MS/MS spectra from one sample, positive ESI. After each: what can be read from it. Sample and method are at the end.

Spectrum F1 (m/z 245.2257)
strong (>30%): 245.226 [C18H29+ precursor]
medium (5-30%): 81.070 [C6H9+] 95.085 [C7H11+] 119.085 [C9H11+] 121.101 [C9H13+] 133.101 [C10H13+] 135.117 [C10H15+] 147.117 [C11H15+ (loss of C7H14)] 161.132 [C12H17+ (loss of C6H12)] 175.148 [C13H19+ (loss of C5H10)]
Annotation: Formula only (level 4): ion C18H29+; adduct uncertain. Observed at 8 s.

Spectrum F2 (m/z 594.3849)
strong (>30%): 114.055 [C5H8NO2+] 157.097 [C7H13N2O2+] 194.117 [C11H16NO2+] 453.306 [C23H41N4O5+] 481.300 [C24H41N4O6+] 594.384 [C30H52N5O7+ precursor]
medium (5-30%): 58.065 [C3H8N+] 86.060 [C4H8NO+] 439.289 467.285
Annotation: C30H51N5O7, [M+H]+: Destruxin B or an isomer (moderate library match). O1C(=O)CCNC(=O)C(C)N(C)C(=O)C(C(C)C)N(C)C(=O)C(C(C)CC)NC(=O)C2CCCN2C(=O)C1CC(C)C. Class: Peptidomimetics. Observed at 8 s.

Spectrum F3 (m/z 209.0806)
strong (>30%): 149.023 [C8H5O3+ (loss of C3H8O)] 191.070 [C11H11O3+ (loss of H2O)] 209.080 [C11H13O4+ precursor]
medium (5-30%): 81.070 [C6H9+] 95.085 [C7H11+] 107.085 [C8H11+] 121.065 [C8H9O+ (loss of C3H4O3)] 151.039 [C8H7O3+ (loss of C3H6O)] 163.075 [C10H11O2+ (loss of CH2O2)] 167.070 [C9H11O3+ (loss of C2H2O)]
Annotation: The ion is C11H13O4+. May be an in-source fragment. Observed at 9 s.

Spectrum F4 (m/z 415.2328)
strong (>30%): 58.065 [C3H8N+] 119.085 312.170 [C18H22N3O2+]
medium (5-30%): 171.149 [C9H19N2O+] 214.108 217.097 [C12H13N2O2+] 256.180 [C16H22N3+] 302.149 [C16H20N3O3+] 330.180 [C18H24N3O3+ (loss of C4H7NO)] 415.233 [C22H31N4O4+ precursor]
Annotation: Formula C22H30N4O4, ion [M+H]+. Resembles Tentoxin (CN1C(=O)CNC(=O)C(=Cc2ccccc2)N(C)C(=O)C(CC(C)C)NC(=O)C1C) but not peak for peak; possibly an isomer. Class: Organic acids and derivatives / Carboxylic acids and derivatives. Observed at 9 s.

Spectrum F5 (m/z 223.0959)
strong (>30%): 81.070 [C6H9+] 95.085 [C7H11+] 111.044 [C6H7O2+] 149.023 [C8H5O3+ (loss of C4H10O)] 181.086 [C10H13O3+ (loss of C2H2O)] 205.049 205.086 [C12H13O3+ (loss of H2O)] 223.095 [C12H15O4+ precursor]
medium (5-30%): 121.101 [C9H13+] 177.127
Annotation: The ion is C12H15O4+. Observed at 9 s.

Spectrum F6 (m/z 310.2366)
strong (>30%): 292.227 [C18H30NO2+ (loss of H2O)] 310.237 [C18H32NO3+ precursor]
medium (5-30%): 57.070 [C4H9+] 67.054 [C5H7+] 69.070 [C5H9+] 81.070 [C6H9+] 83.085 [C6H11+] 95.085 [C7H11+] 109.101 [C8H13+] 293.210 [C18H29O3+ (loss of NH3)]
Annotation: The ion is C18H32NO3+. Observed at 9 s.

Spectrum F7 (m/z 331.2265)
strong (>30%): 57.070 [C4H9+] 95.085 [C7H11+] 331.226 [C21H31O3+ precursor]
medium (5-30%): 71.086 [C5H11+] 83.085 [C6H11+] 109.101 [C8H13+] 211.148 [C16H19+] 223.148 295.203 313.214
Annotation: The ion is C21H31O3+. Observed at 11 s.

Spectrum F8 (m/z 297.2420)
strong (>30%): 57.070 [C4H9+] 69.070 [C5H9+] 71.085 [C5H11+] 81.070 [C6H9+] 83.085 [C6H11+] 95.085 [C7H11+] 97.101 [C7H13+] 109.101 [C8H13+] 257.247 279.232 [C18H31O2+ (loss of H2O)]
Annotation: The ion is C18H33O3+. May be an in-source fragment. Observed at 12 s.

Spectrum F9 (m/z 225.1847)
strong (>30%): 57.070 [C4H9+] 69.070 [C5H9+] 81.070 [C6H9+] 83.085 [C6H11+] 95.085 [C7H11+] 97.101 [C7H13+] 109.101 [C8H13+] 123.044 189.163 [C14H21+ (loss of 2 H2O)] 207.174 [C14H23O+ (loss of H2O)]
Annotation: The ion is C14H25O2+. Observed at 12 s.

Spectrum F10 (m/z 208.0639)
strong (>30%): 123.973 144.065 [C6H10NO3+ (loss of CH4OS)]
medium (5-30%): 56.050 [C3H6N+] 69.033 [C4H5O+] 84.960 98.060 [C5H8NO+] 166.053 [C5H12NO3S+ (loss of C2H2O)] 167.963 185.974 187.054
Annotation: Ion C7H14NO4S+, likely [M+H]+ of C7H13NO4S; structure open. Likely class: Carboxylic acids and derivatives. Observed at 18 s.
Ranked candidates for C7H13NO4S [M+H]+: N-Acetylmethionine sulfoxide, CC(=O)NC(CCS(C)=O)C(=O)O, p=0.46; other, p=0.54

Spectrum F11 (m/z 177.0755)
strong (>30%): 57.034 [C3H5O+] 69.034 [C4H5O+] 71.049 [C4H7O+] 99.044 [C5H7O2+ (loss of C2H6O3)]
medium (5-30%): 81.033 [C5H5O+ (loss of C2H8O4)] 117.054 [C5H9O3+ (loss of C2H4O2)] 135.065 [C5H11O4+ (loss of C2H2O)] 136.061 146.961 159.065 [C7H11O4+ (loss of H2O)]
Annotation: The ion is C7H13O5+. Observed at 20 s.

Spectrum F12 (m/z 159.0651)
strong (>30%): 69.034 [C4H5O+ (loss of C3H6O3)] 99.044 [C5H7O2+ (loss of C2H4O2)]
medium (5-30%): 58.065 84.960 95.085 111.044 [C6H7O2+ (loss of CH4O2)] 113.060 [C6H9O2+ (loss of CH2O2)] 113.964 131.974 159.065 [C7H11O4+ precursor]
Annotation: The ion is C7H11O4+. Observed at 20 s.

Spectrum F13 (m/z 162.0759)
strong (>30%): 102.055 [C4H8NO2+ (loss of C2H4O2)] 144.065 [C6H10NO3+ (loss of H2O)]
medium (5-30%): 72.044 [C3H6NO+ (loss of C3H6O3)] 74.060 [C3H8NO+ (loss of C3H4O3)] 84.960 90.055 [C3H8NO2+ (loss of C3H4O2)] 121.958 126.055 [C6H8NO2+ (loss of 2 H2O)] 145.065 162.076 [C6H12NO4+ precursor]
Annotation: Ion C6H12NO4+, likely [M+H]+ of C6H11NO4; structure open. Observed at 21 s.

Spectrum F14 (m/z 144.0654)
strong (>30%): 86.060 [C4H8NO+ (loss of C2H2O2)] 98.060 [C5H8NO+ (loss of CH2O2)] 102.055 [C4H8NO2+ (loss of C2H2O)] 144.065 [C6H10NO3+ precursor]
medium (5-30%): 72.044 [C3H6NO+ (loss of C3H4O2)] 84.960 85.028 [C4H5O2+ (loss of C2H5NO)] 90.055 [C3H8NO2+ (loss of C3H2O)] 122.019 126.055 [C6H8NO2+ (loss of H2O)]
Annotation: The ion is C6H10NO3+. May be an in-source fragment. Observed at 21 s.

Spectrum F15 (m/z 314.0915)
strong (>30%): 97.028 [C5H5O2+] 136.062 [C5H6N5+]
medium (5-30%): 117.054 314.091 [C11H16N5O4S+ precursor]
weak (<5%): 143.016 [C6H7O2S+] 164.056 [C6H6N5O+] 296.080
Annotation: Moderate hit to 5'-Deoxy-5'-(methylsulfinyl)adenosine, CS(=O)CC1OC(n2cnc3c(N)ncnc32)C(O)C1O; C11H15N5O4S as [M+H]+. The formula is firmer than the structure. (Nucleosides, nucleotides, and analogues > 5'-deoxyribonucleosides). Observed at 23 s.

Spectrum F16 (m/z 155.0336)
strong (>30%): 109.028 [C6H5O2+ (loss of CH2O2)] 127.039 [C6H7O3+ (loss of CO)] 137.023 [C7H5O3+ (loss of H2O)]
medium (5-30%): 67.054 [C5H7+ (loss of C2O4)] 72.937 81.033 [C5H5O+ (loss of C2H2O3)] 109.101 113.964 131.974 155.034 [C7H7O4+ precursor]
Annotation: Ion C7H7O4+, likely [M+H]+ of C7H6O4; structure open. Observed at 24 s.

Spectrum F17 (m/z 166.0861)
strong (>30%): 120.081 [C8H10N+ (loss of CH2O2)]
medium (5-30%): 84.960 121.084 166.086 [C9H12NO2+ precursor]
weak (<5%): 79.054 [C6H7+ (loss of C3H5NO2)] 102.970 121.101 125.060 131.049 [C9H7O+ (loss of H2O + NH3)]
Annotation: [M+H]+ of Phenylalanine (C9H11NO2); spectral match. NC(Cc1ccccc1)C(=O)O No standard was run, so an isomer is possible. Class: Carboxylic acids and derivatives. Observed at 27 s.

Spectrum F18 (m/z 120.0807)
strong (>30%): 120.081 [C8H10N+ precursor]
medium (5-30%): 92.049 [C6H6N+ (loss of C2H4)] 93.070 [C7H9+ (loss of HCN)] 103.054 [C8H7+ (loss of NH3)]
weak (<5%): 60.045 65.039 [C5H5+ (loss of C3H5N)] 79.054 [C6H7+ (loss of C2H3N)] 91.054 [C7H7+ (loss of CH3N)] 95.049 104.057
Annotation: The ion is C8H10N+. Observed at 27 s.

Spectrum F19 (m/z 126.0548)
strong (>30%): 126.055 [C6H8NO2+ precursor]
medium (5-30%): 81.033 [C5H5O+ (loss of CH3NO)] 84.960 109.028 [C6H5O2+ (loss of NH3)]
weak (<5%): 70.065 [C4H8N+ (loss of C2O2)] 79.054 81.070 85.051 102.970 110.023 [C5H4NO2+ (loss of CH4)]
Annotation: The ion is C6H8NO2+. Observed at 28 s.

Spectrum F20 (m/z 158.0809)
strong (>30%): 69.033 [C4H5O+ (loss of C3H7NO2)] 70.065 [C4H8N+ (loss of C3H4O3)] 98.060 [C5H8NO+ (loss of C2H4O2)] 99.044 [C5H7O2+ (loss of C2H5NO)] 111.044 [C6H7O2+ (loss of CH5NO)] 112.076 [C6H10NO+ (loss of CH2O2)] 116.070 [C5H10NO2+ (loss of C2H2O)] 140.070 [C7H10NO2+ (loss of H2O)] 158.081 [C7H12NO3+ precursor]
medium (5-30%): 97.028 [C5H5O2+ (loss of C2H7NO)]
Annotation: Ion C7H12NO3+, likely [M+H]+ of C7H11NO3; structure open. Observed at 29 s.
Ranked candidates for C7H11NO3 [M+H]+: N-acetylproline, CC(=O)N1CCCC1C(=O)O, p=0.06; 2-acetamidopent-2-enoic acid, CCC=C(NC(C)=O)C(=O)O, p=0.04; other, p=0.90

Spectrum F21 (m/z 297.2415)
strong (>30%): 67.054 [C5H7+] 69.070 [C5H9+] 71.085 [C5H11+] 81.070 [C6H9+] 95.085 [C7H11+] 99.080 [C6H11O+] 107.085 [C8H11+] 109.101 [C8H13+] 256.263 279.232 [C18H31O2+ (loss of H2O)]
Annotation: The ion is C18H33O3+. Observed at 32 s.

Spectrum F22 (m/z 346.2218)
strong (>30%): 102.091 [C5H12NO+] 246.133 [C11H20NO5+] 346.222 [C17H32NO6+ precursor]
medium (5-30%): 123.044 [C7H7O2+] 123.117 [C9H15+] 167.045 282.032 283.009 300.868 305.049
Annotation: Ion C17H32NO6+, likely [M+H]+ of C17H31NO6; structure open. Observed at 33 s.
Ranked candidates for C17H31NO6 [M+H]+: CC1(C)CC(O)CC(C)(C)N1CCOC(=O)CCC(=O)OCCO (in silico), p=0.09; COC(=O)CC(OCCN1C(C)(C)CC(O)CC1(C)C)C(=O)OC, p=0.04; other, p=0.87

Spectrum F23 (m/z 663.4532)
strong (>30%): 383.141 [C22H24O4P+] 439.202 [C26H32O4P+] 495.266 [C30H40O4P+] 551.328 [C34H48O4P+]
medium (5-30%): 57.070 327.077 [C18H16O4P+] 496.271 607.390 [C38H56O4P+ (loss of C4H8)]
weak (<5%): 552.330 663.453 [C42H64O4P+ precursor]
Annotation: Formula C42H63O4P, ion [M+H]+. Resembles Tris(2,4-di-tert-butylphenyl)phosphate (CC(C)(C)c1ccc(OP(=O)(Oc2ccc(C(C)(C)C)cc2C(C)(C)C)Oc2ccc(C(C)(C)C)cc2C(C)(C)C)c(C(C)(C)C)c1) but not peak for peak; possibly an isomer. (Organic acids and derivatives / Organic phosphoric acids and derivatives). Observed at 33 s.

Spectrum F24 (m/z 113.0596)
strong (>30%): 69.034 [C4H5O+ (loss of C2H4O)] 113.060 [C6H9O2+ precursor]
medium (5-30%): 67.054 [C5H7+ (loss of CH2O2)] 68.050 70.029 71.049 [C4H7O+ (loss of C2H2O)] 72.937 85.065 [C5H9O+ (loss of CO)] 95.049 [C6H7O+ (loss of H2O)] 96.081
Annotation: The ion is C6H9O2+. Observed at 35 s.
Ranked candidates for C6H10O3 [M+H-H2O]+: (Hydroxyethyl)methacrylate, C=C(C)C(=O)OCCO, p=0.14; other, p=0.86

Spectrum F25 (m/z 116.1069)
strong (>30%): 116.107 [C6H14NO+ precursor]
medium (5-30%): 57.034 [C3H5O+ (loss of C3H9N)] 57.070 [C4H9+ (loss of C2H5NO)] 70.065 [C4H8N+ (loss of C2H6O)] 98.096 [C6H12N+ (loss of H2O)]
weak (<5%): 56.050 [C3H6N+ (loss of C3H8O)] 69.070 [C5H9+ (loss of CH5NO)] 84.044 98.060 99.044
Annotation: The ion is C6H14NO+. Observed at 36 s.

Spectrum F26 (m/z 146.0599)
strong (>30%): 146.060 [C9H8NO+ precursor]
medium (5-30%): 118.065 [C8H8N+ (loss of CO)] 122.019 128.049 [C9H6N+ (loss of H2O)]
weak (<5%): 86.096 91.054 [C7H7+ (loss of C2HNO)] 100.112 117.070 119.085 139.072
Annotation: The ion is C9H8NO+. Observed at 36 s.

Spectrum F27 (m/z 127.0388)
strong (>30%): 81.033 [C5H5O+ (loss of CH2O2)] 109.028 [C6H5O2+ (loss of H2O)] 127.039 [C6H7O3+ precursor]
medium (5-30%): 67.054 81.070 85.051 85.065 95.049 100.075 109.065
Annotation: The ion is C6H7O3+. Observed at 39 s.

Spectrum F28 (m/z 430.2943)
strong (>30%): 170.117 [C9H16NO2+] 214.107 [C10H16NO4+] 412.283 [C26H38NO3+ (loss of H2O)]
medium (5-30%): 182.117 [C10H16NO2+] 271.205 340.226 [C22H30NO2+ (loss of C4H10O2)] 358.237 [C22H32NO3+ (loss of C4H8O)] 394.274 [C26H36NO2+ (loss of 2 H2O)] 413.289 430.294 [C26H40NO4+ precursor]
Annotation: C26H39NO4, [M+H]+: CCC(C)c1c(O)c(C(=O)C2C3C(C)CC(C)CC3C=CC2C2(C)OC2C)c(O)n1C or an isomer (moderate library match). Observed at 39 s.

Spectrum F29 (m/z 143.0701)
strong (>30%): 79.054 [C6H7+ (loss of CH2O2 + H2O)] 83.049 [C5H7O+ (loss of C2H4O2)] 84.960 97.065 [C6H9O+ (loss of CH2O2)] 120.023 125.023 125.059 [C7H9O2+ (loss of H2O)] 143.070 [C7H11O3+ precursor]
medium (5-30%): 55.054 [C4H7+ (loss of C3H4O3)] 81.070 [C6H9+ (loss of CH2O3)]
Annotation: Level 4: C7H11O3+. Observed at 40 s.

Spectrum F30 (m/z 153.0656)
strong (>30%): 109.076 [C6H9N2+ (loss of CO2)] 125.071 [C6H9N2O+ (loss of CO)] 136.039 [C7H6NO2+ (loss of NH3)] 153.065 [C7H9N2O2+ precursor]
medium (5-30%): 67.054 [C5H7+ (loss of C2H2N2O2)] 79.054 [C6H7+ (loss of CH2N2O2)] 83.049 [C5H7O+ (loss of C2H2N2O)] 107.085 110.060 [C6H8NO+ (loss of HNCO)] 111.044 [C6H7O2+ (loss of CH2N2)]
Annotation: Ion C7H9N2O2+, likely [M+H]+ of C7H8N2O2; structure open. Observed at 40 s.

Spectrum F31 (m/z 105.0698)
strong (>30%): 105.070 [C8H9+ precursor]
medium (5-30%): 79.054 [C6H7+ (loss of C2H2)] 95.049 103.054
weak (<5%): 53.039 [C4H5+ (loss of C4H4)] 58.065 77.038 80.057
Annotation: The ion is C8H9+. Observed at 41 s.

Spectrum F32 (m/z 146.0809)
strong (>30%): 72.081 [C4H10N+ (loss of C2H2O3)] 100.076 [C5H10NO+ (loss of CH2O2)] 118.065
medium (5-30%): 55.054 [C4H7+ (loss of C2H5NO3)] 86.096 91.054 100.112 122.019 128.049
weak (<5%): 119.085
Annotation: Ion C6H12NO3+, likely [M+H]+ of C6H11NO3; structure open. Likely class: Carboxylic acids and derivatives. Observed at 41 s.
Ranked candidates for C6H11NO3 [M+H]+: 2-formamido-3-methylbutanoic acid, CC(C)C(NC=O)C(=O)O, p=0.48; other, p=0.52

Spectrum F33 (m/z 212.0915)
strong (>30%): 57.070 [C4H9+] 151.072
medium (5-30%): 70.065 [C4H8N+] 85.065 [C5H9O+] 128.034 [C5H6NO3+ (loss of C5H8O)] 163.072 170.081 [C8H12NO3+ (loss of C2H2O)] 177.102 195.098 212.091 [C10H14NO4+ precursor]
Annotation: The ion is C10H14NO4+. Observed at 45 s.

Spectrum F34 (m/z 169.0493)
strong (>30%): 169.049 [C8H9O4+ precursor]
medium (5-30%): 79.054 [C6H7+ (loss of C2H2O4)] 95.049 [C6H7O+ (loss of C2H2O3)] 109.028 [C6H5O2+ (loss of C2H4O2)] 123.044 [C7H7O2+ (loss of CH2O2)] 127.039 [C6H7O3+ (loss of C2H2O)] 151.039 [C8H7O3+ (loss of H2O)]
weak (<5%): 107.049 [C7H7O+ (loss of CH2O3)] 110.060 152.070
Annotation: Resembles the [M+H]+ spectrum of 2-(hydroxymethyl)benzoic acid (O=C(O)c1ccccc1CO, m/z 153.0546); the precursor differs by +O. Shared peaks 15, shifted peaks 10. That gives C8H8O4 ([M+H]+). The link is tentative. Observed at 45 s.

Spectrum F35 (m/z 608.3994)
strong (>30%): 114.055 [C5H8NO2+] 157.097 [C7H13N2O2+] 194.117 [C11H16NO2+] 453.305 [C23H41N4O5+] 481.303
medium (5-30%): 58.065 [C3H8N+] 100.112 [C6H14N+] 271.166 [C13H23N2O4+] 368.253 [C19H34N3O4+] 608.401 [C31H54N5O7+ precursor]
Annotation: Ion C31H54N5O7+, likely [M+H]+ of C31H53N5O7; structure open. Likely class: Peptidomimetics. Observed at 47 s.
Ranked candidates for C31H53N5O7 [M+H]+: CCC(C)C1NC(=O)C2CCCN2C(=O)C(C(C)CC)OC(=O)CCNC(=O)C(C)N(C)C(=O)C(C(C)CC)N(C)C1=O, p=0.07; CCC(C)C1N=C(O)C2CCCN2C(=O)C(CC(C)C)OC(=O)CCN=C(O)C(C)N(C)C(=O)C(C(C)CC)N(C)C1=O, p=0.06; other, p=0.87

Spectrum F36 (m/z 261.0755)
strong (>30%): 261.075 [C14H13O5+ precursor]
medium (5-30%): 97.028 [C5H5O2+] 139.039 [C7H7O3+] 177.091 [C11H13O2+ (loss of C3O3)] 205.086 [C12H13O3+ (loss of C2O2)] 215.070 [C13H11O3+ (loss of CH2O2)] 217.085 [C13H13O3+ (loss of CO2)] 219.064 [C12H11O4+ (loss of C2H2O)] 233.080 [C13H13O4+ (loss of CO)] 243.065 [C14H11O4+ (loss of H2O)]
Annotation: The ion is C14H13O5+. Observed at 48 s.
Ranked candidates for C14H12O5 [M+H]+: COc1cc(O)c2c(=O)oc3c(c2c1)C(=O)CC3C, p=0.05; 1-deoxyrubralactone, COc1cc(O)c2c(=O)oc3c(c2c1)C(C)CC3=O, p=0.05; 6-hydroxy-2,3,8-trimethyl-4-oxochromene-5,7-dicarbaldehyde, Cc1oc2c(C)c(C=O)c(O)c(C=O)c2c(=O)c1C, p=0.04; other, p=0.86

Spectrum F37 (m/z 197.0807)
strong (>30%): 125.023 [C6H5O3+ (loss of C4H8O)] 125.059 [C7H9O2+ (loss of C3H4O2)] 139.039 [C7H7O3+ (loss of C3H6O)] 142.050 153.091 [C9H13O2+ (loss of CO2)] 179.070 [C10H11O3+ (loss of H2O)] 180.101 181.086 197.080 [C10H13O4+ precursor]
medium (5-30%): 139.075 [C8H11O2+ (loss of C2H2O2)]
Annotation: The ion is C10H13O4+. Observed at 49 s.

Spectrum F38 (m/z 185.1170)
strong (>30%): 81.070 [C6H9+] 121.101 [C9H13+ (loss of CH2O2 + H2O)] 123.117 [C9H15+ (loss of CH2O3)] 167.106 [C10H15O2+ (loss of H2O)] 185.117 [C10H17O3+ precursor]
medium (5-30%): 67.054 [C5H7+] 79.054 [C6H7+] 93.070 [C7H9+ (loss of C3H8O3)] 125.059 [C7H9O2+ (loss of C3H8O)] 149.096 [C10H13O+ (loss of 2 H2O)]
Annotation: Level 4: C10H17O3+. Observed at 49 s.

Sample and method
Source: Alternaria
MS platform: Q Exactive
Study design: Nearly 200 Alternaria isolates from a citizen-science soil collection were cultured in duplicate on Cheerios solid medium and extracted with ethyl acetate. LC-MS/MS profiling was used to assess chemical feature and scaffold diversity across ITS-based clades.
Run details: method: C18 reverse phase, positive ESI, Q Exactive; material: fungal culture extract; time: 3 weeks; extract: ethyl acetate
Study: Chemical and Genetic Fungal Diversity
